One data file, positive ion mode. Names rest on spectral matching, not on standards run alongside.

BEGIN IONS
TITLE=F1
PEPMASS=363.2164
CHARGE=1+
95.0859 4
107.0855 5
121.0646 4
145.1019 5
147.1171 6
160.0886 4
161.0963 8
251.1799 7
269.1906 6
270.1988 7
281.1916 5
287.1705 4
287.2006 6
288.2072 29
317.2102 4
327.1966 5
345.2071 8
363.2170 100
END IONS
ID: Likely formula C21H30O5 ([M+H]+, ion C21H31O5+). Likely class: Steroids and steroid derivatives. Confidence 0.94. Retention 193 s.
Structure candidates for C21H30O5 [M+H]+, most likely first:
- CC12CCC(=O)C=C1CCC1C2C(O)CC2(C)C(C(=O)C(O)O)CCC12 15%
- 17,21-dihydroxy-5beta-pregnane-3,11,20-trione, CC12CCC(=O)CC1CCC1C2C(=O)CC2(C)C1CCC2(O)C(=O)CO 13%
- CC12CCC3C(CCC4=CC(=O)CC(O)C43C)C1CCC2C(=O)C(O)O 9%
- not listed 63%
Peak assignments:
- 95.0859 C7H11+
- 107.0855 C8H11+
- 121.0646 C8H9O+
- 145.1019 C11H13+
- 147.1171 C11H15+
- 160.0886 C11H12O+•
- 161.0963 C11H13O+
- 251.1799 C19H23+ loss of C2H8O5
- 269.1906 C19H25O+ loss of C2H6O4
- 270.1988 C19H26O+•
- 287.2006 C19H27O2+ loss of C2H4O3
- 288.2072 C19H28O2+•
- 317.2102 C20H29O3+ loss of CH2O2
- 327.1966 C21H27O3+ loss of 2 H2O
- 345.2071 C21H29O4+ loss of H2O
- 363.2170 C21H31O5+ (precursor)

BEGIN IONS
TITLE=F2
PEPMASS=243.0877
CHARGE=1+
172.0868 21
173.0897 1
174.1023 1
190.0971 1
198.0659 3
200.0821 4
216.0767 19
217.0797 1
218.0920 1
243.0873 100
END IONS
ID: [M+H]+, C12H10N4O2, Cc1cc2nc3nc(O)nc(O)c3nc2cc1C, lumichrome [level 2]. Compound class: Organoheterocyclic compounds > Pteridines and derivatives. Retention 194 s.
Peak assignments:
- 172.0868 C10H10N3+ loss of C2HNO2
- 198.0659 C11H8N3O+ loss of CH3NO
- 200.0821 C11H10N3O+ loss of HNCO
- 216.0767 C11H10N3O2+ loss of HCN
- 243.0873 C12H11N4O2+ (precursor)

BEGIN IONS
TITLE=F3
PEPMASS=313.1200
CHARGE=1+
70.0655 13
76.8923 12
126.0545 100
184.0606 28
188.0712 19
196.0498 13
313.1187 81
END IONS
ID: No confident match or formula. Retention 166 s.

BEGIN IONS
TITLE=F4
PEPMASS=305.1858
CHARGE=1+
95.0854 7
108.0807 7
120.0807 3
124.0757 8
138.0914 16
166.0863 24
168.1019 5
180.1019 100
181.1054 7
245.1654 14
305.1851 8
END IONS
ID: The ion is C17H25N2O3+. Confidence 0.98. Retention 203 s.
Peak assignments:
- 95.0854 C7H11+
- 108.0807 C7H10N+ loss of C10H15NO3
- 124.0757 C7H10NO+ loss of C10H15NO2
- 138.0914 C8H12NO+ loss of C9H13NO2
- 166.0863 C9H12NO2+ loss of C8H13NO
- 168.1019 C9H14NO2+ loss of C8H11NO
- 180.1019 C10H14NO2+ loss of C7H11NO
- 245.1654 C15H21N2O+ loss of C2H4O2
- 305.1851 C17H25N2O3+ (precursor)

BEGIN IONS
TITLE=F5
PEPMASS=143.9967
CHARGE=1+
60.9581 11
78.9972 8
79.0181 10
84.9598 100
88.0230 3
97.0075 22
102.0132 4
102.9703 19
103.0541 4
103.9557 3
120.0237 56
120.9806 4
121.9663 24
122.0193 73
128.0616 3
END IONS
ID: No annotation. Retention 208 s.

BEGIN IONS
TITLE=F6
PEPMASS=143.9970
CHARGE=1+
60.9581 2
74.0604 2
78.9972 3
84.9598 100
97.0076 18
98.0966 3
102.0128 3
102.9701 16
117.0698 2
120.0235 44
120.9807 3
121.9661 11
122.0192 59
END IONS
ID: No annotation. Retention 169 s.

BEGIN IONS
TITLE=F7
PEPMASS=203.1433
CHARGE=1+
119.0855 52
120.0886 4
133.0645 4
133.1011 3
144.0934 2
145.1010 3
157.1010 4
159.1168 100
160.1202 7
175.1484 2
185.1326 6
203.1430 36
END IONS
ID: The ion is C14H19O+. Possibly formed in the source. Confidence 0.99. Retention 177 s.
Peak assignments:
- 119.0855 C9H11+ loss of C5H8O
- 133.0645 C9H9O+ loss of C5H10
- 157.1010 C12H13+ loss of C2H6O
- 159.1168 C12H15+ loss of C2H4O
- 185.1326 C14H17+ loss of H2O
- 203.1430 C14H19O+ (precursor)

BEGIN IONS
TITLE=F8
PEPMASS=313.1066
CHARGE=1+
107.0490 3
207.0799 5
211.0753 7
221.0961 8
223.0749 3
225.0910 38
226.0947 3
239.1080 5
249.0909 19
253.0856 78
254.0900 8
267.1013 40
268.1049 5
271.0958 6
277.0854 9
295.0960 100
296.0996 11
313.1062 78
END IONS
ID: Likely formula C18H16O5 ([M+H]+, ion C18H17O5+). Confidence 0.90. Retention 204 s.
Peak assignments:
- 207.0799 C15H11O+ loss of C3H6O4
- 211.0753 C14H11O2+ loss of C4H6O3
- 221.0961 C16H13O+ loss of C2H4O4
- 225.0910 C15H13O2+ loss of C3H4O3
- 249.0909 C17H13O2+ loss of CH2O2 + H2O
- 253.0856 C16H13O3+ loss of C2H4O2
- 267.1013 C17H15O3+ loss of CH2O2
- 271.0958 C16H15O4+ loss of C2H2O
- 277.0854 C18H13O3+ loss of 2 H2O
- 295.0960 C18H15O4+ loss of H2O
- 313.1062 C18H17O5+ (precursor)

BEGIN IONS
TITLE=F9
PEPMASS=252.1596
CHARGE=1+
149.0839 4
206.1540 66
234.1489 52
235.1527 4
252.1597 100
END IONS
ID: Likely formula C14H21NO3 ([M+H]+, ion C14H22NO3+). Confidence 0.93. Retention 184 s.
Structure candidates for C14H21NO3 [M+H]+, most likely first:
- CC(C)CC(NCCc1ccc(O)cc1)C(=O)O 10%
- 8-(5-hydroxy-6-methyl-2-pyridinyl)octanoic acid, Cc1nc(CCCCCCCC(=O)O)ccc1O 6%
- 2-[(2-hydroxy-2-phenylethyl)amino]-4-methylpentanoic acid, CC(C)CC(NCC(O)c1ccccc1)C(=O)O 5%
- not listed 79%
Peak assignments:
- 206.1540 C13H20NO+ loss of CH2O2
- 234.1489 C14H20NO2+ loss of H2O
- 252.1597 C14H22NO3+ (precursor)

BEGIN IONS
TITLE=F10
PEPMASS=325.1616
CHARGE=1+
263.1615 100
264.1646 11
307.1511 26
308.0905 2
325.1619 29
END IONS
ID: Likely formula C15H26O6 ([M+Na]+, ion C15H26NaO6+). Confidence 0.99. Retention 177 s.
Peak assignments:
- 263.1615 C14H24NaO3+ loss of CH2O3
- 307.1511 C15H24NaO5+ loss of H2O
- 325.1619 C15H26NaO6+ (precursor)

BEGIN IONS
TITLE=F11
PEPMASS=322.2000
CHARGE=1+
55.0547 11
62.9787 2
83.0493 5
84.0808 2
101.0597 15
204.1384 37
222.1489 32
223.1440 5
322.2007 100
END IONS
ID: The ion is C18H28NO4+. Confidence 1.00. Retention 170 s.
Peak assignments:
- 55.0547 C4H7+
- 83.0493 C5H7O+
- 84.0808 C5H10N+
- 101.0597 C5H9O2+
- 204.1384 C13H18NO+ loss of C5H10O3
- 222.1489 C13H20NO2+ loss of C5H8O2
- 322.2007 C18H28NO4+ (precursor)

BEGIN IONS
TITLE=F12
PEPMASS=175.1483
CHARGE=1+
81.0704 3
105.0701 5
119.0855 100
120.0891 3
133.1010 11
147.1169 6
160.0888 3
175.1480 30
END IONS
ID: The ion is C13H19+. Confidence 1.00. Retention 177 s.
Structure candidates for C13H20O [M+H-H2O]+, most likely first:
- 2,5,5-trimethyl-1,3,6,7-tetrahydronaphthalen-2-ol, CC1(O)CC=C2C(=CCCC2(C)C)C1 12%
- CC1=CC2=CC(O)CC(C)(C)C2CC1 (in silico) 3%
- not listed 85%
Peak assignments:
- 105.0701 C8H9+ loss of C5H10
- 119.0855 C9H11+ loss of C4H8
- 133.1010 C10H13+ loss of C3H6
- 147.1169 C11H15+ loss of C2H4
- 175.1480 C13H19+ (precursor)

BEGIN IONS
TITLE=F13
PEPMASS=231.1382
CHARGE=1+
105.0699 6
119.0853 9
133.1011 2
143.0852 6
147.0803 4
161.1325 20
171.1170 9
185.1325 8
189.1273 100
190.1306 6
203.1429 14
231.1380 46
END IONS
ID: The ion is C15H19O2+. Confidence 1.00. Retention 179 s.
Peak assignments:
- 105.0699 C8H9+ loss of C7H10O2
- 119.0853 C9H11+ loss of C6H8O2
- 143.0852 C11H11+ loss of C4H8O2
- 161.1325 C12H17+ loss of C3H2O2
- 171.1170 C13H15+ loss of C2H4O2
- 185.1325 C14H17+ loss of CH2O2
- 189.1273 C13H17O+ loss of C2H2O
- 203.1429 C14H19O+ loss of CO
- 231.1380 C15H19O2+ (precursor)

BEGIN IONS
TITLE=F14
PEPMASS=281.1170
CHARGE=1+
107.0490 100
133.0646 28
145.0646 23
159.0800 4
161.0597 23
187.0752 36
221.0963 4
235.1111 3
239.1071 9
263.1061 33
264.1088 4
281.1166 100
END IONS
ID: The ion is C18H17O3+. Confidence 1.00. Retention 195 s.
Peak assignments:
- 107.0490 C7H7O+ loss of C11H10O2
- 133.0646 C9H9O+ loss of C9H8O2
- 145.0646 C10H9O+ loss of C8H8O2
- 159.0800 C11H11O+ loss of C7H6O2
- 161.0597 C10H9O2+ loss of C8H8O
- 187.0752 C12H11O2+ loss of C6H6O
- 239.1071 C16H15O2+ loss of C2H2O
- 263.1061 C18H15O2+ loss of H2O
- 281.1166 C18H17O3+ (precursor)

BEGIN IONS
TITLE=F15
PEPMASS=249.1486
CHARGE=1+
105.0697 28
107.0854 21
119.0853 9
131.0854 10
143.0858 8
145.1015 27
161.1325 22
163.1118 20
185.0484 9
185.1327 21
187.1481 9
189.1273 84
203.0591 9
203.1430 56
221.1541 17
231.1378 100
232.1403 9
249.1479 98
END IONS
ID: The ion is C15H21O3+. Likely class: Prenol lipids. Confidence 1.00. Retention 178 s.
Peak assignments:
- 105.0697 C8H9+ loss of C7H12O3
- 107.0854 C8H11+ loss of C7H10O3
- 119.0853 C9H11+ loss of C6H10O3
- 131.0854 C10H11+ loss of C5H10O3
- 143.0858 C11H11+ loss of C4H10O3
- 145.1015 C11H13+ loss of C4H8O3
- 161.1325 C12H17+ loss of C3H4O3
- 163.1118 C11H15O+ loss of C4H6O2
- 185.1327 C14H17+ loss of CH2O2 + H2O
- 187.1481 C14H19+ loss of CH2O3
- 189.1273 C13H17O+ loss of C2H4O2
- 203.1430 C14H19O+ loss of CH2O2
- 221.1541 C14H21O2+ loss of CO
- 231.1378 C15H19O2+ loss of H2O
- 249.1479 C15H21O3+ (precursor)

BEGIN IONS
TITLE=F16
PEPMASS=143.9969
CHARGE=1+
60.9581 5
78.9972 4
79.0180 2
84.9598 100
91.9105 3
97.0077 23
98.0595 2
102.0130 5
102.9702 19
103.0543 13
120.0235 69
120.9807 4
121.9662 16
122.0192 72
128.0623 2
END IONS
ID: Not annotated. Retention 183 s.

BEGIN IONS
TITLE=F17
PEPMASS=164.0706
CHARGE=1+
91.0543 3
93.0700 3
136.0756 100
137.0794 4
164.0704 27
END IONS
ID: The ion is C9H10NO2+. Confidence 0.99. Retention 202 s.
Peak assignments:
- 136.0756 C8H10NO+ loss of CO
- 164.0704 C9H10NO2+ (precursor)

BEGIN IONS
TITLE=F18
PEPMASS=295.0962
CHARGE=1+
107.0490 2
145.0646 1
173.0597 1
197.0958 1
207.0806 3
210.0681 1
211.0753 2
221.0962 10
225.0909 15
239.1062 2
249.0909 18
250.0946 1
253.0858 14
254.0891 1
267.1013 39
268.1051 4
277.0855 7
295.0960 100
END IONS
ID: The ion is C18H15O4+. Confidence 1.00. Retention 204 s.
Peak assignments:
- 107.0490 C7H7O+ loss of C11H8O3
- 207.0806 C15H11O+ loss of C3H4O3
- 211.0753 C14H11O2+ loss of C4H4O2
- 221.0962 C16H13O+ loss of C2H2O3
- 225.0909 C15H13O2+ loss of C3H2O2
- 239.1062 C16H15O2+ loss of C2O2
- 249.0909 C17H13O2+ loss of CH2O2
- 253.0858 C16H13O3+ loss of C2H2O
- 267.1013 C17H15O3+ loss of CO
- 277.0855 C18H13O3+ loss of H2O
- 295.0960 C18H15O4+ (precursor)

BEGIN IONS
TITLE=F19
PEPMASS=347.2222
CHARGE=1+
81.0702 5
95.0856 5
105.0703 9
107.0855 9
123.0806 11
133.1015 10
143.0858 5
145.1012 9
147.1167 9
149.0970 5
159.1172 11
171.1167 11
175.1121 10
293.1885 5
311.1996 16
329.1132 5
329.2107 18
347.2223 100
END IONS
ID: Likely formula C21H30O4 ([M+H]+, ion C21H31O4+). Confidence 0.82. Retention 186 s.
Structure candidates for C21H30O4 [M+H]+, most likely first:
- CC12CCC(O)CC1=CCC1C2C(=O)CC2(C)C(C(=O)CO)CCC12 22%
- 1,3,21-trihydroxy-9,10-seco-5,7,10(19)-pregnatrien-20-one, C=C1C(=CC=C2CCCC3(C)C(C(=O)CO)CCC23)CC(O)CC1O 4%
- CC12CC(=O)C3C(CCC4CC5OC5CC43C)C1CCC2C(=O)CO 4%
- CC12CCC(O)CC1=CCC1C2CCC2(C)C3C4COC12OC3CO4 4%
- CC(=O)C1=CCC2C3CC(=O)C4(O)CC(O)CCC4(C)C3CCC12C 4%
- not listed 62%
Peak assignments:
- 81.0702 C6H9+
- 95.0856 C7H11+
- 105.0703 C8H9+
- 107.0855 C8H11+
- 123.0806 C8H11O+
- 133.1015 C10H13+
- 143.0858 C11H11+
- 145.1012 C11H13+
- 147.1167 C11H15+
- 149.0970 C10H13O+ loss of C11H18O3
- 159.1172 C12H15+ loss of C9H16O4
- 171.1167 C13H15+ loss of C8H16O4
- 175.1121 C12H15O+ loss of C9H16O3
- 293.1885 C21H25O+ loss of 3 H2O
- 311.1996 C21H27O2+ loss of 2 H2O
- 329.2107 C21H29O3+ loss of H2O
- 347.2223 C21H31O4+ (precursor)

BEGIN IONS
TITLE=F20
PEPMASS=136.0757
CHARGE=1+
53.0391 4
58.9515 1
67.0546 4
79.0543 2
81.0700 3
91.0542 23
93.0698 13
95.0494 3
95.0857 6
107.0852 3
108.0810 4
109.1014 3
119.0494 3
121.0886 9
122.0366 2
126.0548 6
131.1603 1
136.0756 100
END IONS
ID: The ion is C8H10NO+. Confidence 1.00. Retention 209 s.
Peak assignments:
- 53.0391 C4H5+ loss of C4H5NO
- 67.0546 C5H7+ loss of C3H3NO
- 79.0543 C6H7+ loss of C2H3NO
- 81.0700 C6H9+ loss of C2HNO
- 91.0542 C7H7+ loss of CH3NO
- 93.0698 C7H9+ loss of HNCO
- 95.0494 C6H7O+ loss of C2H3N
- 108.0810 C7H10N+ loss of CO
- 119.0494 C8H7O+ loss of NH3
- 136.0756 C8H10NO+ (precursor)

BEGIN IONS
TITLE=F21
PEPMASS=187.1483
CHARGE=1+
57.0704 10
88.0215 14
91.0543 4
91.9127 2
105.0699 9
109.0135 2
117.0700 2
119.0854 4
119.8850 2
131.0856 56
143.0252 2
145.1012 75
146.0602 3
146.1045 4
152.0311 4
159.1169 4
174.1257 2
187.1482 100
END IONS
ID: The ion is C14H19+. Confidence 1.00. Retention 179 s.
Peak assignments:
- 57.0704 C4H9+ loss of C10H10
- 91.0543 C7H7+ loss of C7H12
- 105.0699 C8H9+ loss of C6H10
- 119.0854 C9H11+ loss of C5H8
- 131.0856 C10H11+ loss of C4H8
- 145.1012 C11H13+ loss of C3H6
- 159.1169 C12H15+ loss of C2H4
- 187.1482 C14H19+ (precursor)

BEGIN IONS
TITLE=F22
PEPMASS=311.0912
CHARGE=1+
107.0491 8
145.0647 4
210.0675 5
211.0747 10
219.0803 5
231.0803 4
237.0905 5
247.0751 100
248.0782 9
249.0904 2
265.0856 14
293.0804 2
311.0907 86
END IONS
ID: The ion is C18H15O5+. Confidence 1.00. Retention 192 s.
Peak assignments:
- 107.0491 C7H7O+
- 211.0747 C14H11O2+ loss of C4H4O3
- 219.0803 C16H11O+ loss of C2H4O4
- 237.0905 C16H13O2+ loss of C2H2O3
- 247.0751 C17H11O2+ loss of CH2O2 + H2O
- 265.0856 C17H13O3+ loss of CH2O2
- 311.0907 C18H15O5+ (precursor)

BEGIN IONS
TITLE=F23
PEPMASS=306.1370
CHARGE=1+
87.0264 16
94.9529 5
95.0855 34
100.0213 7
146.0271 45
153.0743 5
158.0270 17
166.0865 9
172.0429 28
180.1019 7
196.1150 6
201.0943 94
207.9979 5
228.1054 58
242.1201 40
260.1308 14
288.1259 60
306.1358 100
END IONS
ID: Likely formula C13H23NO5S ([M+H]+, ion C13H24NO5S+). Likely class: Carboxylic acids and derivatives. Confidence 0.99. Retention 188 s.
Peak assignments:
- 87.0264 C4H7S+
- 95.0855 C7H11+
- 100.0213 C4H6NS+
- 146.0271 C5H8NO2S+ loss of C8H16O3
- 158.0270 C6H8NO2S+ loss of C7H16O3
- 166.0865 C9H12NO2+ loss of C4H12O3S
- 172.0429 C7H10NO2S+ loss of C6H14O3
- 180.1019 C10H14NO2+ loss of C3H10O3S
- 196.1150 C11H18NS+ loss of C2H6O5
- 201.0943 C10H17O2S+ loss of C3H7NO3
- 228.1054 C11H18NO2S+ loss of C2H6O3
- 242.1201 C12H20NO2S+ loss of CH2O2 + H2O
- 260.1308 C12H22NO3S+ loss of CH2O2
- 288.1259 C13H22NO4S+ loss of H2O
- 306.1358 C13H24NO5S+ (precursor)

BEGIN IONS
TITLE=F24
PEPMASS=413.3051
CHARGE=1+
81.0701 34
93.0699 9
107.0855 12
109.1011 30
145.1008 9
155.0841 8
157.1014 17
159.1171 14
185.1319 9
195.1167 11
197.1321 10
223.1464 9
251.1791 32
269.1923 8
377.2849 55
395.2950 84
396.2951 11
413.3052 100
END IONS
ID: The ion is C27H41O3+. Likely class: Steroids and steroid derivatives. Confidence 1.00. Retention 205 s.
Peak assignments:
- 81.0701 C6H9+
- 93.0699 C7H9+
- 107.0855 C8H11+
- 109.1011 C8H13+
- 145.1008 C11H13+
- 157.1014 C12H13+
- 159.1171 C12H15+
- 185.1319 C14H17+
- 195.1167 C15H15+
- 197.1321 C15H17+
- 251.1791 C19H23+ loss of C8H18O3
- 377.2849 C27H37O+ loss of 2 H2O
- 395.2950 C27H39O2+ loss of H2O
- 413.3052 C27H41O3+ (precursor)

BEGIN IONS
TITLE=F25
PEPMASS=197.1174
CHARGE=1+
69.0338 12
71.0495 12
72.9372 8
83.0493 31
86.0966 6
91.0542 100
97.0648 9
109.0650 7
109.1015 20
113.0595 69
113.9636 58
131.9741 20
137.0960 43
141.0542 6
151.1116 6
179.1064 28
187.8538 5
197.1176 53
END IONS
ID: The ion is C11H17O3+. Confidence 0.99. Retention 180 s.
Peak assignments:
- 69.0338 C4H5O+ loss of C7H12O2
- 71.0495 C4H7O+ loss of C7H10O2
- 83.0493 C5H7O+ loss of C6H10O2
- 91.0542 C7H7+ loss of C4H10O3
- 97.0648 C6H9O+ loss of C5H8O2
- 109.0650 C7H9O+ loss of C4H8O2
- 109.1015 C8H13+ loss of C3H4O3
- 113.0595 C6H9O2+ loss of C5H8O
- 137.0960 C9H13O+ loss of C2H4O2
- 141.0542 C7H9O3+ loss of C4H8
- 151.1116 C10H15O+ loss of CH2O2
- 179.1064 C11H15O2+ loss of H2O
- 197.1176 C11H17O3+ (precursor)

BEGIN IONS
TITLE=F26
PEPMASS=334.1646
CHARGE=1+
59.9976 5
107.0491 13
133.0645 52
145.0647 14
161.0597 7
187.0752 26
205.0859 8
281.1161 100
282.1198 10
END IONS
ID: Likely formula C18H20O5 ([M+NH4]+, ion C18H24NO5+). Confidence 0.97. Retention 196 s.
Peak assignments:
- 107.0491 C7H7O+
- 133.0645 C9H9O+
- 145.0647 C10H9O+ loss of C8H15NO4
- 161.0597 C10H9O2+ loss of C8H15NO3
- 187.0752 C12H11O2+ loss of C6H13NO3
- 205.0859 C12H13O3+ loss of C6H11NO2
- 281.1161 C18H17O3+ loss of 2 H2O + NH3

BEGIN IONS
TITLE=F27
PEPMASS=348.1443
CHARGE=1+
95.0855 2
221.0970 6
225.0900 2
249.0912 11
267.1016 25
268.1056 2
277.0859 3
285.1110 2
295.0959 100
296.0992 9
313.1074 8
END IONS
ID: Likely formula C18H18O6 ([M+NH4]+, ion C18H22NO6+). Confidence 0.98. Retention 206 s.
Peak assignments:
- 221.0970 C16H13O+ loss of C2H9NO5
- 249.0912 C17H13O2+ loss of CH9NO4
- 267.1016 C17H15O3+ loss of CH7NO3
- 295.0959 C18H15O4+ loss of 2 H2O + NH3
- 313.1074 C18H17O5+ loss of H2O + NH3

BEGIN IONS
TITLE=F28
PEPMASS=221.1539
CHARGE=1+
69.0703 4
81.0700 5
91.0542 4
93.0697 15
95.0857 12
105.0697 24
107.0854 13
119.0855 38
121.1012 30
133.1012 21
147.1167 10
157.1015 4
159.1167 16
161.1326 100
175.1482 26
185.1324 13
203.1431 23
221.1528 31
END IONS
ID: The ion is C14H21O2+. Confidence 1.00. Retention 178 s.
Peak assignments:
- 81.0700 C6H9+ loss of C8H12O2
- 93.0697 C7H9+ loss of C7H12O2
- 95.0857 C7H11+ loss of C7H10O2
- 105.0697 C8H9+ loss of C6H12O2
- 107.0854 C8H11+ loss of C6H10O2
- 119.0855 C9H11+ loss of C5H10O2
- 121.1012 C9H13+ loss of C5H8O2
- 133.1012 C10H13+ loss of C4H8O2
- 147.1167 C11H15+ loss of C3H6O2
- 159.1167 C12H15+ loss of C2H6O2
- 161.1326 C12H17+ loss of C2H4O2
- 175.1482 C13H19+ loss of CH2O2
- 185.1324 C14H17+ loss of 2 H2O
- 203.1431 C14H19O+ loss of H2O
- 221.1528 C14H21O2+ (precursor)

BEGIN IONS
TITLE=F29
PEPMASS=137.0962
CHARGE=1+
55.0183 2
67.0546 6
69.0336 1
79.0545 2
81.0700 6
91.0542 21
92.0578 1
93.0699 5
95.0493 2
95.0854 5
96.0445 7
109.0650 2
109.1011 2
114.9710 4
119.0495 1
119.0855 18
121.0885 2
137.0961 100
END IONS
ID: The ion is C9H13O+. Confidence 1.00. Retention 166 s.
Peak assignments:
- 55.0183 C3H3O+ loss of C6H10
- 67.0546 C5H7+ loss of C4H6O
- 69.0336 C4H5O+ loss of C5H8
- 79.0545 C6H7+ loss of C3H6O
- 81.0700 C6H9+ loss of C3H4O
- 91.0542 C7H7+ loss of C2H6O
- 93.0699 C7H9+ loss of C2H4O
- 95.0493 C6H7O+ loss of C3H6
- 95.0854 C7H11+ loss of C2H2O
- 109.0650 C7H9O+ loss of C2H4
- 109.1011 C8H13+ loss of CO
- 119.0855 C9H11+ loss of H2O
- 137.0961 C9H13O+ (precursor)

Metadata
Source: Rattus norvegicus
Instrument: Q Exactive
This injection: material: cecum; extract: 50% MeOH; method: C18 reverse phase, positive mode, Q Exactive; setting: site MI
Title: CMI - SEED - Cecum Metabolomics
Keywords: rat, cecum, SEED, CMI
